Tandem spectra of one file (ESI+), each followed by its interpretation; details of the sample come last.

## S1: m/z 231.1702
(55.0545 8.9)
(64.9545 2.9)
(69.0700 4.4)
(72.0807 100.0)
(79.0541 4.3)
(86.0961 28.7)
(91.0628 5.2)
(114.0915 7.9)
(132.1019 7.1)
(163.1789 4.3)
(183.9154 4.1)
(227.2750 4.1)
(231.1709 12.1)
Likely formula C11H22N2O3 ([M+H]+, ion C11H23N2O3+). Likely class: Carboxylic acids and derivatives. Eluted at 3.0 min.
Candidates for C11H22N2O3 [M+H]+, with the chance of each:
Valylleucine, CC(C)CC(NC(=O)C(N)C(C)C)C(=O)O (0.08)
ValylIsoleucine, CCC(C)C(NC(=O)C(N)C(C)C)C(=O)O (0.05)
other (0.87)
Fragment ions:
m/z 55.0545 C4H7+
m/z 69.0700 C5H9+
m/z 72.0807 C4H10N+
m/z 79.0541 C6H7+
m/z 86.0961 C5H12N+
m/z 114.0915 C6H12NO+
m/z 132.1019 C6H14NO2+
m/z 231.1709 C11H23N2O3+ (precursor)

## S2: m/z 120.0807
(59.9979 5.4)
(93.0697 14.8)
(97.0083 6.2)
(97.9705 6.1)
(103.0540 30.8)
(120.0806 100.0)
Ion formula C8H10N+; adduct and structure open. Possibly formed in the source. Eluted at 2.8 min.
Fragment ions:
m/z 93.0697 C7H9+
m/z 103.0540 C8H7+
m/z 120.0806 C8H10N+ (precursor)

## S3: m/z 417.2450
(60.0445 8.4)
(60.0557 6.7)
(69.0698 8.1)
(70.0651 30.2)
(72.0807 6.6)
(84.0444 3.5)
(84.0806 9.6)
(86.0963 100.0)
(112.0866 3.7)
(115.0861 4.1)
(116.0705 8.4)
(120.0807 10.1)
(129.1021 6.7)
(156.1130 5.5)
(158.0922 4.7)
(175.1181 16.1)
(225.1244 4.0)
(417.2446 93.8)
Likely formula C17H32N6O6 ([M+H]+, ion C17H33N6O6+). Eluted at 2.9 min.
Fragment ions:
m/z 60.0445 C2H6NO+
m/z 69.0698 C5H9+
m/z 70.0651 C4H8N+
m/z 72.0807 C4H10N+
m/z 84.0806 C5H10N+
m/z 86.0963 C5H12N+
m/z 115.0861 C5H11N2O+
m/z 116.0705 C5H10NO2+
m/z 120.0807 C8H10N+
m/z 129.1021 C6H13N2O+
m/z 156.1130 C7H14N3O+
m/z 158.0922 C6H12N3O2+
m/z 175.1181 C6H15N4O2+
m/z 417.2446 C17H33N6O6+ (precursor)

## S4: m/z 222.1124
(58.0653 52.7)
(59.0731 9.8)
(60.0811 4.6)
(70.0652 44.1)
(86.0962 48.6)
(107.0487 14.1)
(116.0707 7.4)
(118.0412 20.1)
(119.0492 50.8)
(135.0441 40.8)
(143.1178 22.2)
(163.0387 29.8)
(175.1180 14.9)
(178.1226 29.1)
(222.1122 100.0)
Tentative composition C12H16NO3+. Eluted at 3.0 min.
Fragment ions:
m/z 58.0653 C3H8N+
m/z 60.0811 C3H10N+
m/z 70.0652 C4H8N+
m/z 86.0962 C5H12N+
m/z 107.0487 C7H7O+
m/z 116.0707 C5H10NO2+
m/z 118.0412 C8H6O+•
m/z 119.0492 C8H7O+
m/z 135.0441 C8H7O2+
m/z 163.0387 C9H7O3+
m/z 178.1226 C11H16NO+
m/z 222.1122 C12H16NO3+ (precursor)

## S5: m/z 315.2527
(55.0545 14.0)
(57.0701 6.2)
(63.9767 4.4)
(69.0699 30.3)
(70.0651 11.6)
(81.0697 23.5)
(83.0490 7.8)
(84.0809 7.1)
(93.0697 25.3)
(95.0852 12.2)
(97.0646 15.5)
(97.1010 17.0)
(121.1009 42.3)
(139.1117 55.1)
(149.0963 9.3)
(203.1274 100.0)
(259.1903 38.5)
[M+H]+ of Dibutyl sebacate (C18H34O4); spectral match. CCCCOC(=O)CCCCCCCCC(=O)OCCCC Stereochemistry is not determined. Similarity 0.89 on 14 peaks. Eluted at 2.9 min.
Fragment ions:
m/z 55.0545 C4H7+
m/z 57.0701 C4H9+ from *CCCC
m/z 69.0699 C5H9+
m/z 81.0697 C6H9+
m/z 83.0490 C5H7O+
m/z 93.0697 C7H9+
m/z 95.0852 C7H11+
m/z 97.0646 C6H9O+
m/z 97.1010 C7H13+
m/z 121.1009 C9H13+
m/z 139.1117 C9H15O+
m/z 149.0963 C10H13O+
m/z 203.1274 C10H19O4+
m/z 259.1903 C14H27O4+ from *OC(=O)CCCCCCCCC(=O)OCCCC

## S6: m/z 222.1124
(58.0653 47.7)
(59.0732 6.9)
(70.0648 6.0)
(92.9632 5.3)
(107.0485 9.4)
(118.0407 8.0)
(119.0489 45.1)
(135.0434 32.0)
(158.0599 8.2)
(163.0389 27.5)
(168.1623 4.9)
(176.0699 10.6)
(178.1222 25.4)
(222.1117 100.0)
Ion formula C12H16NO3+; adduct and structure open. Eluted at 2.9 min.
Fragment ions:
m/z 58.0653 C3H8N+
m/z 70.0648 C4H8N+
m/z 107.0485 C7H7O+
m/z 118.0407 C8H6O+•
m/z 119.0489 C8H7O+
m/z 135.0434 C8H7O2+
m/z 158.0599 C10H8NO+
m/z 163.0389 C9H7O3+
m/z 176.0699 C10H10NO2+
m/z 178.1222 C11H16NO+
m/z 222.1117 C12H16NO3+ (precursor)

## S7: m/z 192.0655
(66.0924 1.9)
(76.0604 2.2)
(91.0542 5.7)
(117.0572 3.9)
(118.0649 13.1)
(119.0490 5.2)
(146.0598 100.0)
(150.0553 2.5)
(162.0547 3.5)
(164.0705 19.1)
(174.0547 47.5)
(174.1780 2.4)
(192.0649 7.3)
Likely formula C10H9NO3 ([M+H]+, ion C10H10NO3+). Eluted at 3.0 min.
Fragment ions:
m/z 91.0542 C7H7+
m/z 118.0649 C8H8N+
m/z 119.0490 C8H7O+
m/z 146.0598 C9H8NO+
m/z 164.0705 C9H10NO2+
m/z 174.0547 C10H8NO2+
m/z 192.0649 C10H10NO3+ (precursor)

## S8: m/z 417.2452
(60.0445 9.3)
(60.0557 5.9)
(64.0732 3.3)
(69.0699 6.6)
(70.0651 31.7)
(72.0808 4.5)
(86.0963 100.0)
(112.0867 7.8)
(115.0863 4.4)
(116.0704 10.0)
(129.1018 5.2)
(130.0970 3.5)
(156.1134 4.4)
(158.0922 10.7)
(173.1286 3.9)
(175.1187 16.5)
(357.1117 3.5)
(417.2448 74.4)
Likely formula C17H32N6O6 ([M+H]+, ion C17H33N6O6+). Eluted at 3.1 min.
Fragment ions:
m/z 60.0445 C2H6NO+
m/z 69.0699 C5H9+
m/z 70.0651 C4H8N+
m/z 72.0808 C4H10N+
m/z 86.0963 C5H12N+
m/z 112.0867 C5H10N3+
m/z 115.0863 C5H11N2O+
m/z 116.0704 C5H10NO2+
m/z 129.1018 C6H13N2O+
m/z 156.1134 C7H14N3O+
m/z 158.0922 C6H12N3O2+
m/z 175.1187 C6H15N4O2+
m/z 417.2448 C17H33N6O6+ (precursor)

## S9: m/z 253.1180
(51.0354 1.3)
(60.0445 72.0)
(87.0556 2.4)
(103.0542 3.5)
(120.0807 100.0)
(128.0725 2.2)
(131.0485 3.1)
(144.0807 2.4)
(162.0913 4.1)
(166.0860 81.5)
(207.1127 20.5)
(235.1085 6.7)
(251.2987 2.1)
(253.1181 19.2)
Level 3: C12H16N2O4 | [M+H]+ | Ser-phe or isomer | O=C(O)C(Cc1ccccc1)NC(=O)C(N)CO. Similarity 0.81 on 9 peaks. Eluted at 2.9 min.
Fragment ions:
m/z 60.0445 C2H6NO+
m/z 87.0556 C3H7N2O+
m/z 120.0807 C8H10N+
m/z 131.0485 C9H7O+
m/z 144.0807 C10H10N+
m/z 162.0913 C10H12NO+
m/z 166.0860 C9H12NO2+
m/z 207.1127 C11H15N2O2+
m/z 253.1181 C12H17N2O4+ (precursor)

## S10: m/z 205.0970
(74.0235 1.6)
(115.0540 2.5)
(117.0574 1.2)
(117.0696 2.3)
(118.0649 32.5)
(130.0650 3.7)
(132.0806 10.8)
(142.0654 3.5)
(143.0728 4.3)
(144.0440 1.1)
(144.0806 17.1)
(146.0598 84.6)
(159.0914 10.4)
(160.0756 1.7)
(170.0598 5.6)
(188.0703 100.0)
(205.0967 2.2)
Tryptophan, C11H12N2O2, [M+H]+, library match (level 2). SMILES c1cccc2[nH]cc(CC(N)C(=O)O)c12. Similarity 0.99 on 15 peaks. Eluted at 2.9 min.
Fragment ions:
m/z 74.0235 C2H4NO2+
m/z 115.0540 C9H7+
m/z 117.0696 C9H9+
m/z 118.0649 C8H8N+ from *c1c[nH]c2ccccc12
m/z 130.0650 C9H8N+ indolylmethyl (quinolinium)
m/z 132.0806 C9H10N+ from *Cc1c[nH]c2ccccc12
m/z 142.0654 C10H8N+
m/z 144.0806 C10H10N+
m/z 146.0598 C9H8NO+
m/z 159.0914 C10H11N2+ tryptophan immonium
m/z 160.0756 C10H10NO+
m/z 170.0598 C11H8NO+
m/z 188.0703 C11H10NO2+
m/z 205.0967 C11H13N2O2+ (precursor)

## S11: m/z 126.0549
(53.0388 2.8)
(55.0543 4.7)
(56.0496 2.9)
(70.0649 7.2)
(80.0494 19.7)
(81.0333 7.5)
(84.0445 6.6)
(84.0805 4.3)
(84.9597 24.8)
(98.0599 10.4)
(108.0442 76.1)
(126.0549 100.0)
Likely formula C6H7NO2 ([M+H]+, ion C6H8NO2+). Eluted at 2.9 min.
Candidates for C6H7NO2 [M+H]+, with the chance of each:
4-Aminocatechol, Nc1ccc(O)c(O)c1 (0.13)
3-aminobenzene-1,2-diol, Nc1cccc(O)c1O (0.03)
4-aminobenzene-1,3-diol, Nc1ccc(O)cc1O (0.03)
other (0.81)
Fragment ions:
m/z 55.0543 C4H7+
m/z 70.0649 C4H8N+
m/z 80.0494 C5H6N+
m/z 81.0333 C5H5O+
m/z 84.0445 C4H6NO+
m/z 98.0599 C5H8NO+
m/z 108.0442 C6H6NO+
m/z 126.0549 C6H8NO2+ (precursor)

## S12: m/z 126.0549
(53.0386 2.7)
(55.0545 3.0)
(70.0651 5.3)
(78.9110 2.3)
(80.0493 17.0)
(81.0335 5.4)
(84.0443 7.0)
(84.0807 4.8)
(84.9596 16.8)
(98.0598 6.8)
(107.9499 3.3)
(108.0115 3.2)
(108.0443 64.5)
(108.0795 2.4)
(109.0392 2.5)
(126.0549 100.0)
Likely formula C6H7NO2 ([M+H]+, ion C6H8NO2+). Eluted at 2.8 min.
Candidates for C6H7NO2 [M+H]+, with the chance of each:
4-Aminocatechol, Nc1ccc(O)c(O)c1 (0.13)
3-aminobenzene-1,2-diol, Nc1cccc(O)c1O (0.03)
4-aminobenzene-1,3-diol, Nc1ccc(O)cc1O (0.03)
other (0.81)
Fragment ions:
m/z 53.0386 C4H5+
m/z 55.0545 C4H7+
m/z 70.0651 C4H8N+
m/z 80.0493 C5H6N+
m/z 81.0335 C5H5O+
m/z 84.0443 C4H6NO+
m/z 98.0598 C5H8NO+
m/z 108.0443 C6H6NO+
m/z 126.0549 C6H8NO2+ (precursor)

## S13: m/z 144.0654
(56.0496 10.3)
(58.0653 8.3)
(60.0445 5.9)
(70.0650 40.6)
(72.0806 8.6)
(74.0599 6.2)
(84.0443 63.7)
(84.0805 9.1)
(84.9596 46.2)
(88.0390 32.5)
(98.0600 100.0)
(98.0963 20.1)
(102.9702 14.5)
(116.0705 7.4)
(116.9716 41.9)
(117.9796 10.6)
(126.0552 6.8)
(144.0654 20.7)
Ion formula C6H10NO3+; adduct and structure open. Eluted at 2.8 min.
Fragment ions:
m/z 56.0496 C3H6N+
m/z 58.0653 C3H8N+
m/z 60.0445 C2H6NO+
m/z 70.0650 C4H8N+
m/z 72.0806 C4H10N+
m/z 74.0599 C3H8NO+
m/z 84.0443 C4H6NO+
m/z 88.0390 C3H6NO2+
m/z 98.0600 C5H8NO+
m/z 116.0705 C5H10NO2+
m/z 126.0552 C6H8NO2+
m/z 144.0654 C6H10NO3+ (precursor)

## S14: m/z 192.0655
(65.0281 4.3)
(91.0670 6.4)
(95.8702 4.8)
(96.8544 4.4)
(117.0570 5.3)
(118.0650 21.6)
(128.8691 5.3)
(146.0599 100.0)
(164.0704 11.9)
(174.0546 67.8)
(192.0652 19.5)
Ion formula C10H10NO3+; adduct and structure open. Eluted at 3.0 min.
Fragment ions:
m/z 118.0650 C8H8N+
m/z 146.0599 C9H8NO+
m/z 164.0704 C9H10NO2+
m/z 174.0546 C10H8NO2+
m/z 192.0652 C10H10NO3+ (precursor)

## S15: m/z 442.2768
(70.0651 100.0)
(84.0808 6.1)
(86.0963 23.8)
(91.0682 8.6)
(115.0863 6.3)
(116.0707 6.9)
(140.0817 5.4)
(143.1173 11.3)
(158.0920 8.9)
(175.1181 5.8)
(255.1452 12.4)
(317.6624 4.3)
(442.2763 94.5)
Likely formula C19H35N7O5 ([M+H]+, ion C19H36N7O5+). Likely class: Polypeptides. Eluted at 3.0 min.
Fragment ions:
m/z 70.0651 C4H8N+
m/z 84.0808 C5H10N+
m/z 86.0963 C5H12N+
m/z 115.0863 C5H11N2O+
m/z 116.0707 C5H10NO2+
m/z 140.0817 C6H10N3O+
m/z 143.1173 C7H15N2O+
m/z 158.0920 C6H12N3O2+
m/z 175.1181 C6H15N4O2+
m/z 255.1452 C11H19N4O3+
m/z 442.2763 C19H36N7O5+ (precursor)

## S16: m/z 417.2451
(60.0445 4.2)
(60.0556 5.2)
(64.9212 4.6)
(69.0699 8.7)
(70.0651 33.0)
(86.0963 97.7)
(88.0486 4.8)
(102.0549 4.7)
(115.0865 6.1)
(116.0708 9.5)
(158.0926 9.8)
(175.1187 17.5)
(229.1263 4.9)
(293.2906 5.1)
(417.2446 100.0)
Likely formula C17H32N6O6 ([M+H]+, ion C17H33N6O6+). Likely class: Polypeptides. Eluted at 2.9 min.
Fragment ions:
m/z 60.0445 C2H6NO+
m/z 69.0699 C5H9+
m/z 70.0651 C4H8N+
m/z 86.0963 C5H12N+
m/z 102.0549 C4H8NO2+
m/z 115.0865 C5H11N2O+
m/z 116.0708 C5H10NO2+
m/z 158.0926 C6H12N3O2+
m/z 175.1187 C6H15N4O2+
m/z 417.2446 C17H33N6O6+ (precursor)

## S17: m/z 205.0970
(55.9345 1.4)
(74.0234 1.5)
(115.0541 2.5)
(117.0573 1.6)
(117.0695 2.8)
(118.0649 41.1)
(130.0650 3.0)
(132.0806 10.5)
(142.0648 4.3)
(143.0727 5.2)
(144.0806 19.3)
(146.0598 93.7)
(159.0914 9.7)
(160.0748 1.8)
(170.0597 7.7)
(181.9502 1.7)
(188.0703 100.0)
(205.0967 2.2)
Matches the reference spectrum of Tryptophan. Formula C11H12N2O2, ion [M+H]+, structure NC(Cc1c[nH]c2ccccc12)C(=O)O. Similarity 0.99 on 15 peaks. Eluted at 2.8 min.
Fragment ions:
m/z 74.0234 C2H4NO2+
m/z 115.0541 C9H7+
m/z 117.0695 C9H9+
m/z 118.0649 C8H8N+ from *c1c[nH]c2ccccc12
m/z 130.0650 C9H8N+ indolylmethyl (quinolinium)
m/z 132.0806 C9H10N+ from *Cc1c[nH]c2ccccc12
m/z 142.0648 C10H8N+
m/z 144.0806 C10H10N+
m/z 146.0598 C9H8NO+
m/z 159.0914 C10H11N2+ tryptophan immonium
m/z 160.0748 C10H10NO+
m/z 170.0597 C11H8NO+
m/z 188.0703 C11H10NO2+
m/z 205.0967 C11H13N2O2+ (precursor)

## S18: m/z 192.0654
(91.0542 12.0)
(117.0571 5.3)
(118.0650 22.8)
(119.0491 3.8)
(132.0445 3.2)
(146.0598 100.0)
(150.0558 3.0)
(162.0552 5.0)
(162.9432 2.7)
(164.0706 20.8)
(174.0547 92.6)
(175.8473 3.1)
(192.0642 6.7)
Likely formula C10H9NO3 ([M+H]+, ion C10H10NO3+). Eluted at 2.9 min.
Fragment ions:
m/z 91.0542 C7H7+
m/z 118.0650 C8H8N+
m/z 146.0598 C9H8NO+
m/z 162.0552 C9H8NO2+
m/z 164.0706 C9H10NO2+
m/z 174.0547 C10H8NO2+
m/z 192.0642 C10H10NO3+ (precursor)

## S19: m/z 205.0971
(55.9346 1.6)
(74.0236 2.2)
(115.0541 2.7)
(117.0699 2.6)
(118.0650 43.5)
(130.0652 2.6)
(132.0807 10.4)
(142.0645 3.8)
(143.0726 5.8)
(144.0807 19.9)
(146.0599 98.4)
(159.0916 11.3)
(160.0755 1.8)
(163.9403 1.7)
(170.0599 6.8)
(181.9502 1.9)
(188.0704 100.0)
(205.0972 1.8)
Tryptophan, C11H12N2O2, [M+H]+, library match (level 2). SMILES NC(Cc1c[nH]c2ccccc12)C(=O)O Regioisomers cannot be ruled out by MS2. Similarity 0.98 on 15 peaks. Eluted at 2.9 min.
Fragment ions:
m/z 74.0236 C2H4NO2+
m/z 115.0541 C9H7+
m/z 117.0699 C9H9+
m/z 118.0650 C8H8N+ from *c1c[nH]c2ccccc12
m/z 130.0652 C9H8N+ indolylmethyl (quinolinium)
m/z 132.0807 C9H10N+ from *Cc1c[nH]c2ccccc12
m/z 142.0645 C10H8N+
m/z 144.0807 C10H10N+
m/z 146.0599 C9H8NO+
m/z 159.0916 C10H11N2+ tryptophan immonium
m/z 160.0755 C10H10NO+
m/z 170.0599 C11H8NO+
m/z 188.0704 C11H10NO2+
m/z 205.0972 C11H13N2O2+ (precursor)

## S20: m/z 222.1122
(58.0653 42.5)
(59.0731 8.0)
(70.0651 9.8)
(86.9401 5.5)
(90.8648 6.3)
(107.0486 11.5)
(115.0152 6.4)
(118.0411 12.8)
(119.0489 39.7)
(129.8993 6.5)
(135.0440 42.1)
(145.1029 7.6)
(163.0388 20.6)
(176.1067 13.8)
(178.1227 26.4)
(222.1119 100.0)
Ion formula C12H16NO3+; adduct and structure open. Eluted at 2.8 min.
Fragment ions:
m/z 58.0653 C3H8N+
m/z 70.0651 C4H8N+
m/z 107.0486 C7H7O+
m/z 118.0411 C8H6O+•
m/z 119.0489 C8H7O+
m/z 135.0440 C8H7O2+
m/z 163.0388 C9H7O3+
m/z 176.1067 C11H14NO+
m/z 178.1227 C11H16NO+
m/z 222.1119 C12H16NO3+ (precursor)

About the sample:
Source: Mus musculus
Mass spectrometer: Q Exactive
Run details: extract: 70% methanol; material: cecum; genotype: wild type
Data set: BAAT knockout mouse metabolome
Tags: Mouse, bile acid, BAAT
